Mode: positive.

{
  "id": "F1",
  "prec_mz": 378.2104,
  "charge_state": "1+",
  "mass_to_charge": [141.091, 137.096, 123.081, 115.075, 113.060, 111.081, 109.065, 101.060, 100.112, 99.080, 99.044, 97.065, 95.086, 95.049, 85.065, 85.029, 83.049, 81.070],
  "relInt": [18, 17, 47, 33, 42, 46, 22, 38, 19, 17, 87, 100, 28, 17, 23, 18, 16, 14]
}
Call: Composition C17H32NO8+; not identified further. (p = 0.95). Retention time: 382 s.
Candidates for C17H28O8 [M+NH4]+, with the chance of each: C(OCC(COCC1CO1)(COCC1CO1)COCC1CO1)C1CO1 (0.25); other (0.75)
Peak assignments: m/z 81.070 C6H9+; m/z 83.049 C5H7O+; m/z 85.029 C4H5O2+; m/z 85.065 C5H9O+; m/z 95.049 C6H7O+; m/z 95.086 C7H11+; m/z 97.065 C6H9O+; m/z 99.044 C5H7O2+; m/z 99.080 C6H11O+; m/z 101.060 C5H9O2+; m/z 109.065 C7H9O+; m/z 111.081 C7H11O+; m/z 113.060 C6H9O2+; m/z 115.075 C6H11O2+; m/z 137.096 C9H13O+; m/z 141.091 C8H13O2+

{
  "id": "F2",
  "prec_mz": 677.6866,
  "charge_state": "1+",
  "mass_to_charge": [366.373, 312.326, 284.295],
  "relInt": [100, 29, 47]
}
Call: Unknown. Retention time: 383 s.

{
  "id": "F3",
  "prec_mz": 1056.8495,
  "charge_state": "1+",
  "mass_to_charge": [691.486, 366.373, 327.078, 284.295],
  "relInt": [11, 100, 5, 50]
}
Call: Not annotated. Retention time: 384 s.

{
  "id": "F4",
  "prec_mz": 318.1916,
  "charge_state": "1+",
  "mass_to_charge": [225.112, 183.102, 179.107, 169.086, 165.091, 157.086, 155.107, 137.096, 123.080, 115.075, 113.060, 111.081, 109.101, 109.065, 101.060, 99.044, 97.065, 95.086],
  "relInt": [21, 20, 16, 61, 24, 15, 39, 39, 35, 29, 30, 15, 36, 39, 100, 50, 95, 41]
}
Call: Ion C15H28NO6+, likely [M+NH4]+ of C15H24O6; structure open. (p = 0.93). Retention time: 385 s.
Peak assignments: m/z 95.086 C7H11+; m/z 97.065 C6H9O+; m/z 99.044 C5H7O2+; m/z 101.060 C5H9O2+; m/z 109.065 C7H9O+; m/z 109.101 C8H13+; m/z 111.081 C7H11O+; m/z 113.060 C6H9O2+; m/z 115.075 C6H11O2+; m/z 137.096 C9H13O+; m/z 155.107 C9H15O2+; m/z 157.086 C8H13O3+; m/z 165.091 C10H13O2+; m/z 169.086 C9H13O3+; m/z 183.102 C10H15O3+; m/z 225.112 C12H17O4+ loss of C3H11NO2

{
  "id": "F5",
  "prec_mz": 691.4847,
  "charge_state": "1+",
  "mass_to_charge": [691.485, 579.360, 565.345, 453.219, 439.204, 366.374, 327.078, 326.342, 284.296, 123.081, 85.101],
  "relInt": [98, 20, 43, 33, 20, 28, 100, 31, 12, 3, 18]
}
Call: Unknown. Retention time: 386 s.

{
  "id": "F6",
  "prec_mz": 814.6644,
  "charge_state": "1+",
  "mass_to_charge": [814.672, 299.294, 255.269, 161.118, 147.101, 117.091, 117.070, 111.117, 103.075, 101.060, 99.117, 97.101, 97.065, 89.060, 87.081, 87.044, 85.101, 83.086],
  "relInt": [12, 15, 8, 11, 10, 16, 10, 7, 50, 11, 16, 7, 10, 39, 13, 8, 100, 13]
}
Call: Ion C43H92NO12+, likely [M+NH4]+ of C43H88O12; structure open. (p = 0.96). Retention time: 387 s.
Peak assignments: m/z 83.086 C6H11+; m/z 85.101 C6H13+; m/z 87.044 C4H7O2+; m/z 87.081 C5H11O+; m/z 97.065 C6H9O+; m/z 97.101 C7H13+; m/z 99.117 C7H15+; m/z 101.060 C5H9O2+; m/z 103.075 C5H11O2+; m/z 111.117 C8H15+; m/z 117.070 C9H9+; m/z 117.091 C6H13O2+; m/z 147.101 C7H15O3+; m/z 161.118 C8H17O3+; m/z 255.269 C17H35O+; m/z 299.294 C19H39O2+; m/z 814.672 precursor

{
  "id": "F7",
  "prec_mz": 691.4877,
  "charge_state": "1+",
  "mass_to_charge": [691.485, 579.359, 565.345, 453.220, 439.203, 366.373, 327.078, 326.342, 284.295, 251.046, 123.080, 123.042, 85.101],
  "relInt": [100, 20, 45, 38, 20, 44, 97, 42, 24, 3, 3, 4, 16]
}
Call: Not annotated. Retention time: 390 s.

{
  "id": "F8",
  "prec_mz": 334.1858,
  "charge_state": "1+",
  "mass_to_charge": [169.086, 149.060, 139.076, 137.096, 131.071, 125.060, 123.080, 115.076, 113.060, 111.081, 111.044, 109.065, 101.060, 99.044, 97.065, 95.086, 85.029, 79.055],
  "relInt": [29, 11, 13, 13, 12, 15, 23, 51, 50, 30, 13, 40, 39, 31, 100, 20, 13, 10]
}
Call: Ion C15H28NO7+, likely [M+NH4]+ of C15H24O7; structure open. (p = 0.93). Retention time: 390 s.
Peak assignments: m/z 79.055 C6H7+; m/z 85.029 C4H5O2+; m/z 95.086 C7H11+; m/z 97.065 C6H9O+; m/z 99.044 C5H7O2+; m/z 101.060 C5H9O2+; m/z 109.065 C7H9O+; m/z 111.044 C6H7O2+; m/z 111.081 C7H11O+; m/z 113.060 C6H9O2+; m/z 115.076 C6H11O2+; m/z 125.060 C7H9O2+; m/z 131.071 C6H11O3+; m/z 137.096 C9H13O+; m/z 139.076 C8H11O2+; m/z 149.060 C9H9O2+; m/z 169.086 C9H13O3+

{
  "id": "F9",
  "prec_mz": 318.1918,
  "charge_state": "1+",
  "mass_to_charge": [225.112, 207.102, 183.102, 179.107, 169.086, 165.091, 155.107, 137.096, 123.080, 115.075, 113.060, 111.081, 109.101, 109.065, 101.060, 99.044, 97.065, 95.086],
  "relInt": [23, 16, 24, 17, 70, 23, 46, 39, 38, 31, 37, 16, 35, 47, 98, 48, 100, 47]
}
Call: Ion C15H28NO6+, likely [M+NH4]+ of C15H24O6; structure open. (p = 0.93). Retention time: 390 s.
Peak assignments: m/z 95.086 C7H11+; m/z 97.065 C6H9O+; m/z 99.044 C5H7O2+; m/z 101.060 C5H9O2+; m/z 109.065 C7H9O+; m/z 109.101 C8H13+; m/z 111.081 C7H11O+; m/z 113.060 C6H9O2+; m/z 115.075 C6H11O2+; m/z 137.096 C9H13O+; m/z 155.107 C9H15O2+; m/z 165.091 C10H13O2+; m/z 169.086 C9H13O3+; m/z 183.102 C10H15O3+; m/z 207.102 C12H15O3+; m/z 225.112 C12H17O4+ loss of C3H11NO2

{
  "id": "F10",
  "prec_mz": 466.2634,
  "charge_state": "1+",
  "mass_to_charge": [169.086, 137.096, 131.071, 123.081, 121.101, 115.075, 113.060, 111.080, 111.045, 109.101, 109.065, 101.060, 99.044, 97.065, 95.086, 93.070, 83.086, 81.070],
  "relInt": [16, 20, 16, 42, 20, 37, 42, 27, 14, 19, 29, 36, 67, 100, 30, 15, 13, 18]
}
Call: Ion C21H40NO10+, likely [M+NH4]+ of C21H36O10; structure open. (p = 0.91). Retention time: 391 s.
Peak assignments: m/z 81.070 C6H9+; m/z 83.086 C6H11+; m/z 93.070 C7H9+; m/z 95.086 C7H11+; m/z 97.065 C6H9O+; m/z 99.044 C5H7O2+; m/z 101.060 C5H9O2+; m/z 109.065 C7H9O+; m/z 109.101 C8H13+; m/z 111.045 C6H7O2+; m/z 111.080 C7H11O+; m/z 113.060 C6H9O2+; m/z 115.075 C6H11O2+; m/z 121.101 C9H13+; m/z 131.071 C6H11O3+; m/z 137.096 C9H13O+; m/z 169.086 C9H13O3+

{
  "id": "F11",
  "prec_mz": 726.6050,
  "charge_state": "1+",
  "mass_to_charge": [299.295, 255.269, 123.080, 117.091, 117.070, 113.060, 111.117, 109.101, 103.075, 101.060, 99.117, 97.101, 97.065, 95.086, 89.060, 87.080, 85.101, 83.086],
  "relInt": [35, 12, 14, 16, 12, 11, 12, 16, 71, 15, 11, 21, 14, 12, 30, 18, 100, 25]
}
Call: Ion C39H84NO10+, likely [M+NH4]+ of C39H80O10; structure open. (p = 0.97). Retention time: 392 s.
Candidates for C39H80O10 [M+NH4]+, with the chance of each: CCCCCCCCCCCCCCOCC(C)OCC(C)OCC(C)OCC(C)OCC(C)OCC(C)OCC(C)OCCOCCO (in silico) (0.05); CCCCCCCCCCCCCCCOCC(C)OCC(C)OCC(C)OCC(C)OCC(C)OCC(C)OCCOCCOCCO (0.05); other (0.90)
Peak assignments: m/z 83.086 C6H11+; m/z 85.101 C6H13+; m/z 87.080 C5H11O+; m/z 95.086 C7H11+; m/z 97.065 C6H9O+; m/z 97.101 C7H13+; m/z 99.117 C7H15+; m/z 101.060 C5H9O2+; m/z 103.075 C5H11O2+; m/z 109.101 C8H13+; m/z 111.117 C8H15+; m/z 113.060 C6H9O2+; m/z 117.070 C9H9+; m/z 117.091 C6H13O2+; m/z 255.269 C17H35O+; m/z 299.295 C19H39O2+

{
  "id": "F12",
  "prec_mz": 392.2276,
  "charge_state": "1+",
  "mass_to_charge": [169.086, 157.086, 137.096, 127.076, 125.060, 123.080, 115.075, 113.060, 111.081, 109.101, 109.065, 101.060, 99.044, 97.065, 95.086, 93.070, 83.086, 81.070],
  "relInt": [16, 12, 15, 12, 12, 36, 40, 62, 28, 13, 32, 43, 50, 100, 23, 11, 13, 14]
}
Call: Ion C18H34NO8+, likely [M+NH4]+ of C18H30O8; structure open. (p = 0.95). Retention time: 393 s.
Candidates for C18H30O8 [M+NH4]+, with the chance of each: CC(OCC1CO1)C(OCC1CO1)C(OCC1CO1)C(C)OCC1CO1 (0.07); C(OCC(COCC1CO1)C(COCC1CO1)COCC1CO1)C1CO1 (0.04); other (0.89)
Peak assignments: m/z 81.070 C6H9+; m/z 83.086 C6H11+; m/z 93.070 C7H9+; m/z 95.086 C7H11+; m/z 97.065 C6H9O+; m/z 99.044 C5H7O2+; m/z 101.060 C5H9O2+; m/z 109.065 C7H9O+; m/z 109.101 C8H13+; m/z 111.081 C7H11O+; m/z 113.060 C6H9O2+; m/z 115.075 C6H11O2+; m/z 125.060 C7H9O2+; m/z 127.076 C7H11O2+; m/z 137.096 C9H13O+; m/z 157.086 C8H13O3+; m/z 169.086 C9H13O3+

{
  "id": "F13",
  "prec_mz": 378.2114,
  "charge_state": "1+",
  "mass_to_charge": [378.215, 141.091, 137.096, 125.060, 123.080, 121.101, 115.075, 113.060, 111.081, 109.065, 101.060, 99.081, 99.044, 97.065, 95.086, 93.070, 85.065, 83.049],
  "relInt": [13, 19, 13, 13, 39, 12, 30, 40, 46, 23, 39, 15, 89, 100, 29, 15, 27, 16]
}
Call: Composition C17H32NO8+; not identified further. (p = 0.95). Retention time: 394 s.
Candidates for C17H28O8 [M+NH4]+, with the chance of each: C(OCC(COCC1CO1)(COCC1CO1)COCC1CO1)C1CO1 (0.25); other (0.75)
Peak assignments: m/z 83.049 C5H7O+; m/z 85.065 C5H9O+; m/z 93.070 C7H9+; m/z 95.086 C7H11+; m/z 97.065 C6H9O+; m/z 99.044 C5H7O2+; m/z 99.081 C6H11O+; m/z 101.060 C5H9O2+; m/z 109.065 C7H9O+; m/z 111.081 C7H11O+; m/z 113.060 C6H9O2+; m/z 115.075 C6H11O2+; m/z 121.101 C9H13+; m/z 125.060 C7H9O2+; m/z 137.096 C9H13O+; m/z 141.091 C8H13O2+; m/z 378.215 precursor

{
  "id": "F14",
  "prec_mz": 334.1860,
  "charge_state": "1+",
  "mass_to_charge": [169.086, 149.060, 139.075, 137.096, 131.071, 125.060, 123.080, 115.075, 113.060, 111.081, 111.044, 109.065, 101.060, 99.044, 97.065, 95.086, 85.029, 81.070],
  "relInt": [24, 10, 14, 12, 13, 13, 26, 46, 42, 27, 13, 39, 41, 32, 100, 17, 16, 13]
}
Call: Ion C15H28NO7+, likely [M+NH4]+ of C15H24O7; structure open. (p = 0.93). Retention time: 396 s.
Peak assignments: m/z 81.070 C6H9+; m/z 85.029 C4H5O2+; m/z 95.086 C7H11+; m/z 97.065 C6H9O+; m/z 99.044 C5H7O2+; m/z 101.060 C5H9O2+; m/z 109.065 C7H9O+; m/z 111.044 C6H7O2+; m/z 111.081 C7H11O+; m/z 113.060 C6H9O2+; m/z 115.075 C6H11O2+; m/z 125.060 C7H9O2+; m/z 131.071 C6H11O3+; m/z 137.096 C9H13O+; m/z 139.075 C8H11O2+; m/z 149.060 C9H9O2+; m/z 169.086 C9H13O3+

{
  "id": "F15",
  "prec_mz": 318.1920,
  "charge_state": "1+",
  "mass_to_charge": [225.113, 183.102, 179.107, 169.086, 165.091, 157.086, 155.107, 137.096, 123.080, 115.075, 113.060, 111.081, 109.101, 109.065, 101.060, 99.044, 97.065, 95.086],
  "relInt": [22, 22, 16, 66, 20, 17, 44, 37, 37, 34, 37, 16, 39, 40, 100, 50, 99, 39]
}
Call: Ion C15H28NO6+, likely [M+NH4]+ of C15H24O6; structure open. (p = 0.93). Retention time: 396 s.
Peak assignments: m/z 95.086 C7H11+; m/z 97.065 C6H9O+; m/z 99.044 C5H7O2+; m/z 101.060 C5H9O2+; m/z 109.065 C7H9O+; m/z 109.101 C8H13+; m/z 111.081 C7H11O+; m/z 113.060 C6H9O2+; m/z 115.075 C6H11O2+; m/z 137.096 C9H13O+; m/z 155.107 C9H15O2+; m/z 157.086 C8H13O3+; m/z 165.091 C10H13O2+; m/z 169.086 C9H13O3+; m/z 183.102 C10H15O3+; m/z 225.113 C12H17O4+ loss of C3H11NO2

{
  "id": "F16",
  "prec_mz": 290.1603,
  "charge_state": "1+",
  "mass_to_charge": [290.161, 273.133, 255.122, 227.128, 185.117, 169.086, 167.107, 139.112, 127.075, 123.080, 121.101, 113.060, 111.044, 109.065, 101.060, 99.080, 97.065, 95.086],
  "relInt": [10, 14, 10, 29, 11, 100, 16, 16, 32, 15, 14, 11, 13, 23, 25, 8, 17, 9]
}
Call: Composition C13H24NO6+; not identified further. (p = 0.99). Retention time: 399 s.
Peak assignments: m/z 95.086 C7H11+; m/z 97.065 C6H9O+; m/z 99.080 C6H11O+; m/z 101.060 C5H9O2+; m/z 109.065 C7H9O+; m/z 111.044 C6H7O2+; m/z 113.060 C6H9O2+; m/z 121.101 C9H13+; m/z 127.075 C7H11O2+; m/z 139.112 C9H15O+; m/z 167.107 C10H15O2+; m/z 169.086 C9H13O3+; m/z 185.117 C10H17O3+; m/z 227.128 C12H19O4+ loss of CH5NO2; m/z 255.122 C13H19O5+ loss of H2O + NH3; m/z 273.133 C13H21O6+ loss of NH3; m/z 290.161 precursor

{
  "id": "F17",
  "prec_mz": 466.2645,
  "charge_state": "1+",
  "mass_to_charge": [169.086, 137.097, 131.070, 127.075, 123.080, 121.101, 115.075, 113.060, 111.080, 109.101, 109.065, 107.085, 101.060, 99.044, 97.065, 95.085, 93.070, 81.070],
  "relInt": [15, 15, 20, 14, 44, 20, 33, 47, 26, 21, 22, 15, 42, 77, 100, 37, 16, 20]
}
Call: Ion C21H40NO10+, likely [M+NH4]+ of C21H36O10; structure open. (p = 0.91). Retention time: 400 s.
Peak assignments: m/z 81.070 C6H9+; m/z 93.070 C7H9+; m/z 95.085 C7H11+; m/z 97.065 C6H9O+; m/z 99.044 C5H7O2+; m/z 101.060 C5H9O2+; m/z 107.085 C8H11+; m/z 109.065 C7H9O+; m/z 109.101 C8H13+; m/z 111.080 C7H11O+; m/z 113.060 C6H9O2+; m/z 115.075 C6H11O2+; m/z 121.101 C9H13+; m/z 127.075 C7H11O2+; m/z 131.070 C6H11O3+; m/z 137.097 C9H13O+; m/z 169.086 C9H13O3+

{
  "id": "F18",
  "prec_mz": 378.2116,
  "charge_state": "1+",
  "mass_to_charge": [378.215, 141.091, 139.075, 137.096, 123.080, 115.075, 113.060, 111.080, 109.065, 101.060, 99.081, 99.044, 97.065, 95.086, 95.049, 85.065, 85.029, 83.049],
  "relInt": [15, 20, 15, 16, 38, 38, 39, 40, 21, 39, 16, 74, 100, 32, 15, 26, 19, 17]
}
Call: Composition C17H32NO8+; not identified further. (p = 0.95). Retention time: 400 s.
Candidates for C17H28O8 [M+NH4]+, with the chance of each: C(OCC(COCC1CO1)(COCC1CO1)COCC1CO1)C1CO1 (0.25); other (0.75)
Peak assignments: m/z 83.049 C5H7O+; m/z 85.029 C4H5O2+; m/z 85.065 C5H9O+; m/z 95.049 C6H7O+; m/z 95.086 C7H11+; m/z 97.065 C6H9O+; m/z 99.044 C5H7O2+; m/z 99.081 C6H11O+; m/z 101.060 C5H9O2+; m/z 109.065 C7H9O+; m/z 111.080 C7H11O+; m/z 113.060 C6H9O2+; m/z 115.075 C6H11O2+; m/z 137.096 C9H13O+; m/z 139.075 C8H11O2+; m/z 141.091 C8H13O2+; m/z 378.215 precursor

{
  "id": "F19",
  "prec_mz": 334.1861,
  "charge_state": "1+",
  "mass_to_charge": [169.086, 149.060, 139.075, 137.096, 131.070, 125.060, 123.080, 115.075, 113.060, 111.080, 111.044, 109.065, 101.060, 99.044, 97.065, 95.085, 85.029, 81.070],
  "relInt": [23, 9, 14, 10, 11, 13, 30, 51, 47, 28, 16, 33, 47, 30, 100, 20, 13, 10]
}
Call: Ion C15H28NO7+, likely [M+NH4]+ of C15H24O7; structure open. (p = 0.93). Retention time: 402 s.
Peak assignments: m/z 81.070 C6H9+; m/z 85.029 C4H5O2+; m/z 95.085 C7H11+; m/z 97.065 C6H9O+; m/z 99.044 C5H7O2+; m/z 101.060 C5H9O2+; m/z 109.065 C7H9O+; m/z 111.044 C6H7O2+; m/z 111.080 C7H11O+; m/z 113.060 C6H9O2+; m/z 115.075 C6H11O2+; m/z 125.060 C7H9O2+; m/z 131.070 C6H11O3+; m/z 137.096 C9H13O+; m/z 139.075 C8H11O2+; m/z 149.060 C9H9O2+; m/z 169.086 C9H13O3+

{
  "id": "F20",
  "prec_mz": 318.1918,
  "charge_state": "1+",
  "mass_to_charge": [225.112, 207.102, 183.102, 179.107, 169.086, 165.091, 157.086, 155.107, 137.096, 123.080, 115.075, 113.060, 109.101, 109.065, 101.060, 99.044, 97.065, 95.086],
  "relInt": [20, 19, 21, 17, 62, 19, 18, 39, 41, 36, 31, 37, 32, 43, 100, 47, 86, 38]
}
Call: Ion C15H28NO6+, likely [M+NH4]+ of C15H24O6; structure open. (p = 0.93). Retention time: 403 s.
Peak assignments: m/z 95.086 C7H11+; m/z 97.065 C6H9O+; m/z 99.044 C5H7O2+; m/z 101.060 C5H9O2+; m/z 109.065 C7H9O+; m/z 109.101 C8H13+; m/z 113.060 C6H9O2+; m/z 115.075 C6H11O2+; m/z 137.096 C9H13O+; m/z 155.107 C9H15O2+; m/z 157.086 C8H13O3+; m/z 165.091 C10H13O2+; m/z 169.086 C9H13O3+; m/z 183.102 C10H15O3+; m/z 207.102 C12H15O3+; m/z 225.112 C12H17O4+ loss of C3H11NO2

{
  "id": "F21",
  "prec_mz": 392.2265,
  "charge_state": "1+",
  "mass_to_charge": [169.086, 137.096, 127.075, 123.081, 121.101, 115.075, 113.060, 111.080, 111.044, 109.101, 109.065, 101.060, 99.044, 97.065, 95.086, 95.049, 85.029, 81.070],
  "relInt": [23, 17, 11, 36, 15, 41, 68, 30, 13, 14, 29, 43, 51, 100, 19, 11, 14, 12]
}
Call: Ion C18H34NO8+, likely [M+NH4]+ of C18H30O8; structure open. (p = 0.95). Retention time: 405 s.
Candidates for C18H30O8 [M+NH4]+, with the chance of each: CC(OCC1CO1)C(OCC1CO1)C(OCC1CO1)C(C)OCC1CO1 (0.07); C(OCC(COCC1CO1)C(COCC1CO1)COCC1CO1)C1CO1 (0.04); other (0.89)
Peak assignments: m/z 81.070 C6H9+; m/z 85.029 C4H5O2+; m/z 95.049 C6H7O+; m/z 95.086 C7H11+; m/z 97.065 C6H9O+; m/z 99.044 C5H7O2+; m/z 101.060 C5H9O2+; m/z 109.065 C7H9O+; m/z 109.101 C8H13+; m/z 111.044 C6H7O2+; m/z 111.080 C7H11O+; m/z 113.060 C6H9O2+; m/z 115.075 C6H11O2+; m/z 121.101 C9H13+; m/z 127.075 C7H11O2+; m/z 137.096 C9H13O+; m/z 169.086 C9H13O3+

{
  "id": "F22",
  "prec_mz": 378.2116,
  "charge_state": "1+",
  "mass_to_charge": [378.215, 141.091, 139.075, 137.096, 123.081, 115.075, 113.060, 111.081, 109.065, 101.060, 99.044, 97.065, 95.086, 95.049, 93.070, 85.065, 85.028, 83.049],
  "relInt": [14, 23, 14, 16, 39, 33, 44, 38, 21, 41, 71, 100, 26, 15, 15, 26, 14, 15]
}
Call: Composition C17H32NO8+; not identified further. (p = 0.95). Retention time: 406 s.
Candidates for C17H28O8 [M+NH4]+, with the chance of each: C(OCC(COCC1CO1)(COCC1CO1)COCC1CO1)C1CO1 (0.25); other (0.75)
Peak assignments: m/z 83.049 C5H7O+; m/z 85.028 C4H5O2+; m/z 85.065 C5H9O+; m/z 93.070 C7H9+; m/z 95.049 C6H7O+; m/z 95.086 C7H11+; m/z 97.065 C6H9O+; m/z 99.044 C5H7O2+; m/z 101.060 C5H9O2+; m/z 109.065 C7H9O+; m/z 111.081 C7H11O+; m/z 113.060 C6H9O2+; m/z 115.075 C6H11O2+; m/z 137.096 C9H13O+; m/z 139.075 C8H11O2+; m/z 141.091 C8H13O2+; m/z 378.215 precursor

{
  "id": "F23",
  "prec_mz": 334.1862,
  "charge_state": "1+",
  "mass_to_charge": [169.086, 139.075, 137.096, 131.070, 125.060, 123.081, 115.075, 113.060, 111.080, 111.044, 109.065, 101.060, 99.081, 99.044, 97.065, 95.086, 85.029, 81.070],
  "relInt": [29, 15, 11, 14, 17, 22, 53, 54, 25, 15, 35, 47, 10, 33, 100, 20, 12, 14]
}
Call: Ion C15H28NO7+, likely [M+NH4]+ of C15H24O7; structure open. (p = 0.93). Retention time: 408 s.
Peak assignments: m/z 81.070 C6H9+; m/z 85.029 C4H5O2+; m/z 95.086 C7H11+; m/z 97.065 C6H9O+; m/z 99.044 C5H7O2+; m/z 99.081 C6H11O+; m/z 101.060 C5H9O2+; m/z 109.065 C7H9O+; m/z 111.044 C6H7O2+; m/z 111.080 C7H11O+; m/z 113.060 C6H9O2+; m/z 115.075 C6H11O2+; m/z 125.060 C7H9O2+; m/z 131.070 C6H11O3+; m/z 137.096 C9H13O+; m/z 139.075 C8H11O2+; m/z 169.086 C9H13O3+

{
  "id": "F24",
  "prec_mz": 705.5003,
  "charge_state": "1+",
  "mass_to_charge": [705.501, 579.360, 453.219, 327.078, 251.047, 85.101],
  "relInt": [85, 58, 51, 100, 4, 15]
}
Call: Not annotated. Retention time: 409 s.

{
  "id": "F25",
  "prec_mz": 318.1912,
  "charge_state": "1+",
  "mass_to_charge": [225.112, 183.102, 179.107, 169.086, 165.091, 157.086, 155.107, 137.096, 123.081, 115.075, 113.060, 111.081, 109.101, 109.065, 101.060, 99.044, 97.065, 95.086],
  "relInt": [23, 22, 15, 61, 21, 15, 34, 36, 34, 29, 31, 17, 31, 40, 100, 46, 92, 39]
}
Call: Ion C15H28NO6+, likely [M+NH4]+ of C15H24O6; structure open. (p = 0.93). Retention time: 409 s.
Peak assignments: m/z 95.086 C7H11+; m/z 97.065 C6H9O+; m/z 99.044 C5H7O2+; m/z 101.060 C5H9O2+; m/z 109.065 C7H9O+; m/z 109.101 C8H13+; m/z 111.081 C7H11O+; m/z 113.060 C6H9O2+; m/z 115.075 C6H11O2+; m/z 137.096 C9H13O+; m/z 155.107 C9H15O2+; m/z 157.086 C8H13O3+; m/z 165.091 C10H13O2+; m/z 169.086 C9H13O3+; m/z 183.102 C10H15O3+; m/z 225.112 C12H17O4+ loss of C3H11NO2

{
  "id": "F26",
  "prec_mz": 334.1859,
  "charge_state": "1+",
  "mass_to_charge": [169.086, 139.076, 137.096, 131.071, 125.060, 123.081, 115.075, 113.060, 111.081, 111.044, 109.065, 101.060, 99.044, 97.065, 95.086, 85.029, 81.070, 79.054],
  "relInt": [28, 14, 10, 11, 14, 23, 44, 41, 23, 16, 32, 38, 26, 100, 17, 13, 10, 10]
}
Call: Ion C15H28NO7+, likely [M+NH4]+ of C15H24O7; structure open. (p = 0.93). Retention time: 414 s.
Peak assignments: m/z 79.054 C6H7+; m/z 81.070 C6H9+; m/z 85.029 C4H5O2+; m/z 95.086 C7H11+; m/z 97.065 C6H9O+; m/z 99.044 C5H7O2+; m/z 101.060 C5H9O2+; m/z 109.065 C7H9O+; m/z 111.044 C6H7O2+; m/z 111.081 C7H11O+; m/z 113.060 C6H9O2+; m/z 115.075 C6H11O2+; m/z 125.060 C7H9O2+; m/z 131.071 C6H11O3+; m/z 137.096 C9H13O+; m/z 139.076 C8H11O2+; m/z 169.086 C9H13O3+

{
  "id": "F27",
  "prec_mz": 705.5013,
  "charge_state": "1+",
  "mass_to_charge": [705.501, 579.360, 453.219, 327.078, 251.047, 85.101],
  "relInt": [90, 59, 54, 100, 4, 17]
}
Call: Not annotated. Retention time: 415 s.

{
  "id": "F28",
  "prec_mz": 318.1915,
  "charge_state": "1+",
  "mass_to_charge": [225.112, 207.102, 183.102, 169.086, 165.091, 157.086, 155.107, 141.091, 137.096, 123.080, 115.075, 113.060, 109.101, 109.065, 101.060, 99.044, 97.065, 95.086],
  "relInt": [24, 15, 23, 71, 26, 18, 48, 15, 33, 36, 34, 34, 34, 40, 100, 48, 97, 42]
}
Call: Ion C15H28NO6+, likely [M+NH4]+ of C15H24O6; structure open. (p = 0.93). Retention time: 415 s.
Peak assignments: m/z 95.086 C7H11+; m/z 97.065 C6H9O+; m/z 99.044 C5H7O2+; m/z 101.060 C5H9O2+; m/z 109.065 C7H9O+; m/z 109.101 C8H13+; m/z 113.060 C6H9O2+; m/z 115.075 C6H11O2+; m/z 137.096 C9H13O+; m/z 141.091 C8H13O2+; m/z 155.107 C9H15O2+; m/z 157.086 C8H13O3+; m/z 165.091 C10H13O2+; m/z 169.086 C9H13O3+; m/z 183.102 C10H15O3+; m/z 207.102 C12H15O3+; m/z 225.112 C12H17O4+ loss of C3H11NO2

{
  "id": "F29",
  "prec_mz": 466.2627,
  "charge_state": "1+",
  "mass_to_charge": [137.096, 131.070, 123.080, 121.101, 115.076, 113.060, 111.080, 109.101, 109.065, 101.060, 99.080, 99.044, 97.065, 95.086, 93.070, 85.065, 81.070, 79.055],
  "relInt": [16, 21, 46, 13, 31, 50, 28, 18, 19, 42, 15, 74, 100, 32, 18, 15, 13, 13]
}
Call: Ion C21H40NO10+, likely [M+NH4]+ of C21H36O10; structure open. (p = 0.91). Retention time: 419 s.
Peak assignments: m/z 79.055 C6H7+; m/z 81.070 C6H9+; m/z 85.065 C5H9O+; m/z 93.070 C7H9+; m/z 95.086 C7H11+; m/z 97.065 C6H9O+; m/z 99.044 C5H7O2+; m/z 99.080 C6H11O+; m/z 101.060 C5H9O2+; m/z 109.065 C7H9O+; m/z 109.101 C8H13+; m/z 111.080 C7H11O+; m/z 113.060 C6H9O2+; m/z 115.076 C6H11O2+; m/z 121.101 C9H13+; m/z 131.070 C6H11O3+; m/z 137.096 C9H13O+

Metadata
Organism or sample type: Marinobacter
Instrument: Q Exactive
Preparation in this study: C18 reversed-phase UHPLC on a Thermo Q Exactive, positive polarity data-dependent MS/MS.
Sample: treatment: iron 3 mM
Title: Bacterial inhibitory zone exp 20190118
